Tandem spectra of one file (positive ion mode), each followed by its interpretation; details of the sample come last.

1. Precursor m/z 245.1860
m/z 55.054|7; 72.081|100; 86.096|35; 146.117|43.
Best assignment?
C12H25N2O3+; most likely C12H24N2O3 as [M+H]+. No structure assigned. Likely class: Carboxylic acids and derivatives. Estimated probability 1.00. Elutes at 3.7 min.
Peaks:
55.054 C4H7+
72.081 C4H10N+
86.096 C5H12N+
146.117 C7H16NO2+ (loss of C5H9NO)
Ranked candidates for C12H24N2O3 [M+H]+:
COC(=O)C(CC(C)C)NC(=O)C(N)C(C)C: 0.19
none of these: 0.81

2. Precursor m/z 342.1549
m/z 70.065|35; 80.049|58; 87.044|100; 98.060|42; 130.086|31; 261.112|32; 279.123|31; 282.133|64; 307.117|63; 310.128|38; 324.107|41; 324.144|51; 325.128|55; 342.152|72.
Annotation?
The ion is C16H24NO7+. Estimated probability 1.00. Elutes at 3.7 min.
Peaks:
87.044 C4H7O2+
261.112 C15H17O4+ (loss of CH7NO3)
279.123 C15H19O5+ (loss of CH5NO2)
282.133 C14H20NO5+ (loss of C2H4O2)
307.117 C16H19O6+ (loss of H2O + NH3)
310.128 C15H20NO6+ (loss of CH4O)
324.144 C16H22NO6+ (loss of H2O)
325.128 C16H21O7+ (loss of NH3)
342.152 C16H24NO7+ (precursor)

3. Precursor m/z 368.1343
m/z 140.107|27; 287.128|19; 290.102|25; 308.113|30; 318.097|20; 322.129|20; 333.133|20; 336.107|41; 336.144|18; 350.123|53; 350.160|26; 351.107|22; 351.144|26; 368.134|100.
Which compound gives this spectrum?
Tentative composition C17H22NO8+. Estimated probability 0.82. Elutes at 3.7 min.
Peaks:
140.107 C8H14NO+
290.102 C15H16NO5+ (loss of C2H6O3)
308.113 C15H18NO6+ (loss of C2H4O2)
318.097 C16H16NO6+ (loss of CH6O2)
322.129 C16H20NO6+ (loss of CH2O2)
336.107 C16H18NO7+ (loss of CH4O)
350.123 C17H20NO7+ (loss of H2O)
351.107 C17H19O8+ (loss of NH3)
368.134 C17H22NO8+ (precursor)

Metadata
Instrument: Orbitrap Fusion Lumos
Study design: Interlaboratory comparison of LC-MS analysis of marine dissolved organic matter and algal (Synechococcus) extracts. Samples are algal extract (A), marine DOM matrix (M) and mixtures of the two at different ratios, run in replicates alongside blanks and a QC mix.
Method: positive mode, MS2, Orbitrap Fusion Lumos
Material: marine dissolved organic matter
Data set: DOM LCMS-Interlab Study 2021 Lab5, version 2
